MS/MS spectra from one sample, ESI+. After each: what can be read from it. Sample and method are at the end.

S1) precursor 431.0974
287.055 (15)(C15H11O6+)  299.054 (100)(C16H11O6+)  300.058 (22)  311.055 (14)(C17H11O6+)  323.055 (17)(C18H11O6+)  325.070 (22)(C18H13O6+)  329.065 (27)(C17H13O7+)  339.092 (25)  353.066 (18)(C19H13O7+ (C2H6O3 lost))  367.081 (35)(C20H15O7+ (CH2O2 + H2O lost))  369.060 (14)(C19H13O8+ (C2H6O2 lost))  395.076 (53)(C21H15O8+ (2 H2O lost))  396.080 (13)  413.087 (40)(C21H17O9+ (H2O lost))
Interpretation: Composition C21H19O10+; not identified further. Likely class: Flavonoids. (p = 0.99). tR 2.8 min.

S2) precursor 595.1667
85.029 (32)(C4H5O2+)  299.054 (92)(C16H11O6+)  300.058 (20)  329.065 (100)(C17H13O7+)  330.069 (23)  339.086 (13)(C19H15O6+)  353.066 (60)(C19H13O7+)  354.069 (15)  377.065 (13)  383.076 (34)(C20H15O8+)  395.076 (27)  413.087 (26)(C21H17O9+)  431.097 (35)(C21H19O10+)  449.108 (35)(C21H21O11+)
Interpretation: Composition C27H31O15+; not identified further. (p = 1.00). tR 2.3 min.

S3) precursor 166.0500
84.960 (1)  95.049 (9)(C6H7O+ (C2HNO2 lost))  96.053 (1)  110.060 (5)(C6H8NO+ (C2O2 lost))  122.060 (9)(C7H8NO+ (CO2 lost))  123.044 (12)(C7H7O2+ (HNCO lost))  124.048 (1)  138.055 (3)(C7H8NO2+ (CO lost))  141.055 (2)  151.027 (2)(C7H5NO3+•)  166.050 (100)(precursor)
Interpretation: Tentative: Coixol (C8H7NO3, [M+H]+), COc1ccc2[nH]c(=O)oc2c1, or a close isomer. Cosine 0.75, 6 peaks. tR 2.1 min.

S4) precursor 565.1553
295.060 (54)(C17H11O5+)  307.060 (35)(C18H11O5+)  325.070 (76)(C18H13O6+)  337.070 (53)(C19H13O6+)  349.071 (62)  361.071 (27)  379.081 (100)  391.081 (75)  397.092 (35)(C21H17O8+)  409.092 (79)  427.103 (83)(C22H19O9+)  481.113 (33)(C25H21O10+ (CH8O4 lost))  511.123 (44)(C26H23O11+ (3 H2O lost))  529.134 (30)(C26H25O12+ (2 H2O lost))
Interpretation: C26H28O14, seen as [M+H]+. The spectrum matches Isoschaftoside, O=c1cc(-c2ccc(O)cc2)oc2c(C3OC(CO)C(O)C(O)C3O)c(O)c(C3OCC(O)C(O)C3O)c(O)c12 (MSI level 2). tR 2.2 min.

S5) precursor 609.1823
85.029 (30)  313.070 (85)(C17H13O6+)  314.074 (19)  343.081 (26)(C18H15O7+)  353.103 (20)(C20H17O6+)  367.081 (17)(C20H15O7+)  381.097 (34)(C21H17O7+)  409.092 (79)  410.095 (21)  427.103 (100)(C22H19O9+)  428.106 (29)  445.113 (68)(C22H21O10+)  446.117 (20)  463.124 (25)(C22H23O11+)
Interpretation: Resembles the [M+H]+ spectrum of Vitexin-2''-O-rhamnoside (CC1OC(OC2C(c3c(O)cc(O)c4c(=O)cc(-c5ccc(O)cc5)oc34)OC(CO)C(O)C2O)C(O)C(O)C1O, m/z 579.1708); the precursor differs by +CH2O. So [M+H]+ of C28H32O15. The formula is firmer than the structure. tR 3.1 min.

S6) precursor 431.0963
287.059 (17)  299.055 (100)(C16H11O6+)  300.058 (33)  313.070 (23)(C17H13O6+)  323.055 (19)(C18H11O6+)  325.070 (22)(C18H13O6+)  329.065 (30)(C17H13O7+)  339.092 (31)  353.066 (29)(C19H13O7+ (C2H6O3 lost))  367.082 (24)(C20H15O7+ (CH2O2 + H2O lost))  379.080 (39)  395.076 (64)(C21H15O8+ (2 H2O lost))  396.086 (17)  413.088 (37)(C21H17O9+ (H2O lost))
Interpretation: Composition C21H19O10+; not identified further. Possibly formed in the source. (p = 0.99). tR 3.2 min.

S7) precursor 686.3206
84.082 (10)(C5H10N+)  119.049 (29)(C8H7O+)  120.057 (19)(C3H7FN3O+)  155.118 (32)(C8H15N2O+)  239.187 (15)  257.197 (13)(C12H25N4O2+)  265.086 (100)(C17H13O3+)  266.090 (15)  419.198 (12)  493.283 (30)  503.265 (48)  504.267 (22)  521.276 (55)  522.279 (20)
Interpretation: Level 4: C35H40FN9O5 | [M+H]+. tR 3.0 min.

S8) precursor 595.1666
85.028 (29)(C4H5O2+)  287.054 (18)(C15H11O6+)  299.054 (96)(C16H11O6+)  300.058 (20)  325.070 (19)(C18H13O6+)  329.065 (23)(C17H13O7+)  367.081 (39)(C20H15O7+)  395.076 (79)  396.080 (21)  413.087 (100)(C21H17O9+)  414.090 (29)  431.097 (81)(C21H19O10+)  432.101 (23)  449.108 (20)(C21H21O11+)
Interpretation: Composition C27H31O15+; not identified further. (p = 1.00). tR 2.7 min.

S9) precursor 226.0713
95.049 (8)  110.060 (54)(C6H8NO+)  111.063 (4)  122.060 (10)(C7H8NO+)  123.044 (7)  138.055 (93)(C7H8NO2+ (C3H4O3 lost))  139.058 (9)  166.050 (100)(C8H8NO3+ (C2H4O2 lost))  167.053 (11)  194.045 (6)
Interpretation: Formula C10H11NO5, ion [M+H]+. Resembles HDMBOA (COc1ccc2c(c1)OC(O)C(=O)N2OC) but not peak for peak; possibly an isomer. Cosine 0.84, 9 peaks. tR 2.1 min.

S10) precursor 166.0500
84.960 (1)  95.049 (12)(C6H7O+ (C2HNO2 lost))  96.052 (1)  110.060 (6)(C6H8NO+ (C2O2 lost))  122.060 (10)(C7H8NO+ (CO2 lost))  123.044 (13)(C7H7O2+ (HNCO lost))  124.047 (1)  138.055 (3)(C7H8NO2+ (CO lost))  141.055 (2)  147.044 (1)  151.026 (3)(C7H5NO3+•)  166.050 (100)(precursor)
Interpretation: [M+H]+ of C8H7NO3. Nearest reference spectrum Coixol, COc1ccc2[nH]c(=O)oc2c1; the fit is partial, so an isomer is as likely. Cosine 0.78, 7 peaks. tR 2.0 min.

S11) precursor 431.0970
287.054 (15)(C15H11O6+)  299.054 (100)(C16H11O6+)  300.058 (24)  311.055 (15)(C17H11O6+)  313.070 (18)(C17H13O6+)  323.055 (14)(C18H11O6+)  325.070 (22)(C18H13O6+)  329.065 (33)(C17H13O7+)  339.092 (20)  353.066 (14)(C19H13O7+ (C2H6O3 lost))  367.081 (32)(C20H15O7+ (CH2O2 + H2O lost))  395.076 (48)(C21H15O8+ (2 H2O lost))  396.080 (13)  413.086 (37)(C21H17O9+ (H2O lost))
Interpretation: Composition C21H19O10+; not identified further. Likely class: Flavonoids. (p = 0.99). tR 2.9 min.

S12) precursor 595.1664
85.029 (44)(C4H5O2+)  299.054 (90)(C16H11O6+)  300.058 (19)  325.070 (19)(C18H13O6+)  329.065 (24)(C17H13O7+)  339.092 (19)(C12H19O11+)  367.081 (41)(C20H15O7+)  395.076 (80)  396.079 (21)  413.086 (100)(C21H17O9+)  414.090 (33)  431.097 (87)(C21H19O10+)  432.100 (26)  449.107 (23)(C21H21O11+)
Interpretation: Composition C27H31O15+; not identified further. (p = 1.00). tR 2.9 min.

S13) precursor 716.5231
81.070 (31)(C6H9+)  83.086 (11)(C6H11+)  95.085 (29)(C7H11+)  109.102 (12)  123.118 (5)(C9H15+)  575.504 (100)(C37H67O4+)  576.506 (51)
Interpretation: Level 3: PE 34:2 | C39H74NO8P | [M+H]+. tR 3.8 min.

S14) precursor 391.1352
85.028 (5)(C4H5O2+)  110.060 (5)(C6H8NO+)  123.044 (4)(C7H7O2+)  138.055 (6)(C7H8NO2+)  166.050 (97)(C8H8NO3+)  167.053 (10)  194.045 (100)(C9H8NO4+)  195.048 (12)  212.055 (24)(C9H10NO5+)
Interpretation: DIMBOA + O-Hex, COc1ccc2c(c1)OC(OC1OC(CO)C(O)C(O)C1O)C(=O)N2O or a close isomer (C15H19NO10, [M+NH4]+). (p = 0.90). tR 2.0 min.
Structure candidates for C15H19NO10 [M+NH4]+, most likely first: 0.90 DIMBOA + O-Hex, COc1ccc2c(c1)OC(OC1OC(CO)C(O)C(O)C1O)C(=O)N2O | 0.10 other

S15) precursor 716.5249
81.070 (27)(C6H9+)  83.086 (6)(C6H11+)  93.071 (4)(C7H9+)  95.086 (22)(C7H11+)  109.103 (15)  123.118 (5)  271.060 (36)  457.200 (4)  575.504 (100)(C37H67O4+)  576.508 (57)  577.517 (6)(C37H69O4+)
Interpretation: phosphatidylethanolamine; PE 34:2; C39H74NO8P; [M+H]+. tR 3.6 min.

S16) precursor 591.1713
85.029 (25)(C4H5O2+)  283.060 (26)(C16H11O5+)  299.056 (22)(C16H11O6+)  313.070 (100)(C17H13O6+)  314.079 (22)(C17H14O6+•)  325.077 (16)(C11H17O11+)  343.087 (14)(C11H19O12+)  379.089 (15)(C14H19O12+)  381.105 (18)(C14H21O12+)  395.078 (23)(C21H15O8+)  409.091 (42)(C22H17O8+)  413.088 (34)(C21H17O9+)  427.103 (43)(C22H19O9+)  445.113 (34)(C22H21O10+)
Interpretation: Ion C28H31O14+, likely [M+H]+ of C28H30O14; structure open. (p = 0.76). tR 3.3 min.

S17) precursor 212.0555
95.049 (18)(C6H7O+)  110.060 (32)(C6H8NO+)  122.060 (11)(C7H8NO+ (C2H2O4 lost))  123.044 (13)(C7H7O2+ (C2H3NO3 lost))  138.055 (13)(C7H8NO2+ (C2H2O3 lost))  149.047 (5)  151.026 (7)  166.050 (100)(C8H8NO3+ (CH2O2 lost))  167.053 (11)  194.045 (74)(C9H8NO4+ (H2O lost))  195.048 (9)
Interpretation: Composition C9H10NO5+; not identified further. (p = 1.00). tR 2.1 min.

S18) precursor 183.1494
83.049 (10)(C5H7O+)  85.065 (9)(C5H9O+ (C5H10N2 lost))  100.076 (100)(C5H10NO+ (C5H9N lost))  101.079 (7)  156.138 (82)(C9H18NO+ (HCN lost))  157.142 (11)  183.149 (13)(precursor)
Interpretation: Ion C10H19N2O+, likely [M+H]+ of C10H18N2O; structure open. (p = 0.99). tR 2.9 min.

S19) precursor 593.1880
85.029 (27)(C4H5O2+)  271.060 (13)(C15H11O5+)  283.060 (78)(C16H11O5+)  284.063 (16)  299.054 (13)  313.070 (23)(C17H13O6+)  323.091 (43)(C19H15O5+)  351.086 (35)(C20H15O6+)  379.082 (100)  380.084 (27)  397.092 (83)(C21H17O8+)  398.096 (20)  415.103 (78)(C21H19O9+)  416.106 (22)
Interpretation: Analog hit: isovitexin 2''-O-rhamnoside | CC1OC(OC2C(c3c(O)cc4oc(-c5ccc(O)cc5)cc(=O)c4c3O)OC(CO)C(O)C2O)C(O)C(O)C1O | [M+H]+ | delta +14.0157 | +CH2. Likely C28H32O14, observed as [M+H]+. The scaffold is a hypothesis. tR 3.4 min.

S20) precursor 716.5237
79.055 (4)(C6H7+)  81.070 (32)(C6H9+)  83.086 (15)(C6H11+)  85.102 (5)(C6H13+)  95.086 (34)(C7H11+)  96.090 (4)  109.102 (17)  121.102 (5)(C9H13+)  123.118 (9)(C9H15+)  133.103 (5)  137.133 (5)(C10H17+)  575.503 (100)(C37H67O4+)  576.508 (61)  577.516 (11)
Interpretation: Fragments are those of a phosphatidylethanolamine. Mass fits PE 34:2, C39H74NO8P, as [M+H]+. tR 4.1 min.

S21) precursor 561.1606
85.029 (26)(C4H5O2+)  283.060 (90)(C16H11O5+)  284.063 (20)  307.059 (24)(C18H11O5+)  309.080 (18)  313.070 (36)(C17H13O6+)  323.097 (19)(C12H19O10+)  351.086 (34)(C20H15O6+)  353.066 (53)(C19H13O7+)  379.081 (60)(C21H15O7+)  397.092 (100)(C21H17O8+)  398.095 (24)  415.102 (64)(C21H19O9+)  416.105 (18)
Interpretation: cassiaoccidentalin A, CC1OC(c2c(O)cc3oc(-c4ccc(O)cc4)cc(=O)c3c2O)C(OC2OC(C)C(O)C(O)C2O)C(=O)C1O or a close isomer (C27H28O13, [M+H]+). (p = 0.92). tR 3.0 min.
Structure candidates for C27H28O13 [M+H]+, most likely first: 0.17 cassiaoccidentalin A, CC1OC(c2c(O)cc3oc(-c4ccc(O)cc4)cc(=O)c3c2O)C(OC2OC(C)C(O)C(O)C2O)C(=O)C1O | 0.04 CC1OC(c2c(O)cc(O)c3c(=O)cc(-c4ccc(O)cc4)oc23)C(OC2OC(C)C(O)C(O)C2O)C(=O)C1O | 0.79 other

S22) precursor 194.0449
95.037 (6)  95.049 (24)(C6H7O+ (C3HNO3 lost))  107.037 (3)  110.060 (62)(C6H8NO+ (C3O3 lost))  111.063 (5)  122.060 (8)(C7H8NO+ (C2O3 lost))  123.044 (6)(C7H7O2+ (C2HNO2 lost))  138.055 (7)(C7H8NO2+ (C2O2 lost))  149.047 (20)(C8H7NO2+•)  151.026 (8)(C7H5NO3+•)  166.050 (76)(C8H8NO3+ (CO lost))  167.053 (9)  194.045 (100)(precursor)
Interpretation: Composition C9H8NO4+; not identified further. Possibly formed in the source. (p = 1.00). tR 2.0 min.

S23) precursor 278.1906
80.948 (16)  84.081 (7)(C5H10N+)  91.054 (25)(C7H7+)  105.070 (27)(C8H9+)  117.070 (24)(C9H9+)  149.024 (8)  155.086 (7)(C12H11+)  191.086 (13)(C15H11+ (C5H13N lost))  218.110 (7)(C17H14+•)  219.060 (6)  233.133 (45)(C18H17+ (C2H7N lost))  234.136 (8)  238.144 (7)  278.190 (100)(precursor)
Interpretation: Composition C20H24N+; not identified further. (p = 1.00). tR 4.0 min.

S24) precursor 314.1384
121.065 (29)(C8H9O+ from *CCc1ccc(O)cc1)  145.028 (27)(C9H5O2+)  177.055 (100)(C10H9O3+ feruloyl acylium)  178.058 (14)  314.138 (22)(precursor)
Interpretation: Putatively feruloyltyramine (C18H19NO4, [M+H]+): COc1cc(C=CC(=O)NCCc2ccc(O)cc2)ccc1O. tR 3.1 min.

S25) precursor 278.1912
84.081 (9)(C5H10N+)  91.054 (38)(C7H7+ benzyl/tropylium)  105.070 (31)(C8H9+)  117.070 (30)(C9H9+)  155.085 (9)(C12H11+)  178.078 (3)  179.085 (4)(C14H11+ (C6H13N lost))  191.085 (17)(C15H11+ (C5H13N lost))  192.089 (4)  205.101 (8)(C16H13+ from *C=C1c2ccccc2CCc2ccccc21)  218.109 (8)(C17H14+•)  233.132 (44)(C18H17+ (C2H7N lost))  234.136 (11)  278.190 (100)(precursor)
Interpretation: [M+H]+, C20H23N, CN(C)CCC=C1c2ccccc2CCc2ccccc21, Amitriptyline [level 2]. tR 3.8 min.

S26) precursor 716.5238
81.070 (39)(C6H9+)  83.086 (4)(C6H11+)  85.102 (14)(C6H13+)  93.071 (12)(C7H9+)  95.087 (31)(C7H11+)  109.102 (17)  123.118 (14)  175.150 (5)  471.743 (4)  509.368 (5)  575.503 (100)(C37H67O4+)  576.506 (48)  577.516 (12)  708.157 (5)
Interpretation: Level 3: PE 34:2 | C39H74NO8P | [M+H]+. tR 4.0 min.

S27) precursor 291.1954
81.070 (34)(C6H9+)  93.070 (19)(C7H9+)  95.086 (27)(C7H11+)  107.085 (37)(C8H11+)  111.081 (48)(C7H11O+)  119.085 (20)(C9H11+)  121.101 (21)(C9H13+)  149.096 (20)(C10H13O+)  151.076 (100)(C9H11O2+)  189.127 (35)(C13H17O+)  207.138 (77)(C13H19O2+ (C5H8O lost))  233.154 (44)(C15H21O2+ (C3H6O lost))  275.199 (47)  291.194 (74)(precursor)
Interpretation: Composition C18H27O3+; not identified further. (p = 0.99). tR 4.1 min.

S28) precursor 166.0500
84.960 (2)  95.049 (12)(C6H7O+ (C2HNO2 lost))  96.052 (1)  110.060 (6)(C6H8NO+ (C2O2 lost))  122.060 (11)(C7H8NO+ (CO2 lost))  123.044 (15)(C7H7O2+ (HNCO lost))  124.047 (1)  138.055 (3)(C7H8NO2+ (CO lost))  141.055 (2)  151.026 (3)(C7H5NO3+•)  166.050 (100)(precursor)
Interpretation: Level 3: C8H7NO3 | [M+H]+ | Coixol or isomer | c1c(OC)ccc2[nH]c(=O)oc12. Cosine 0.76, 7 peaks. tR 2.3 min.

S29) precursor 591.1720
85.029 (35)(C4H5O2+)  301.070 (18)(C16H13O6+)  313.070 (100)(C17H13O6+)  314.074 (23)  339.086 (21)(C19H15O6+)  343.081 (30)(C18H15O7+)  367.081 (18)(C20H15O7+)  381.097 (41)(C21H17O7+)  409.092 (75)(C22H17O8+)  410.095 (23)  427.102 (99)(C22H19O9+)  428.106 (29)  445.113 (61)(C22H21O10+)  446.116 (20)
Interpretation: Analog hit: Cassiaoccidentalin A | CC1OC(c2c(O)cc3oc(-c4ccc(O)cc4)cc(=O)c3c2O)C(OC2OC(C)C(O)C(O)C2O)C(=O)C1O | [M+H]+ | delta +30.0106 | +CH2O. Ion C28H31O14+, neutral C28H30O14. The scaffold is a hypothesis. tR 3.1 min.

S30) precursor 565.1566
194.045 (55)  299.054 (42)(C16H11O6+)  325.071 (50)(C18H13O6+)  337.071 (48)(C19H13O6+)  349.071 (43)  353.066 (68)(C19H13O7+)  365.065 (41)  379.081 (74)  383.077 (75)(C20H15O8+)  419.100 (54)  439.102 (45)(C23H19O9+)  493.113 (56)(C26H21O10+ (H8O4 lost))  511.124 (100)(C26H23O11+ (3 H2O lost))  529.134 (91)(C26H25O12+ (2 H2O lost))
Interpretation: Ion C26H29O14+, likely [M+H]+ of C26H28O14; structure open. (p = 0.98). tR 2.6 min.

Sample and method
Organism or sample type: Zea mays
Mass spectrometer: Q-Exactive
Preparation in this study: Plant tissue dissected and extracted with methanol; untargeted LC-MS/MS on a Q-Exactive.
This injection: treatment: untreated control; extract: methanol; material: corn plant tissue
Project: Corn-Bacillus Interaction V
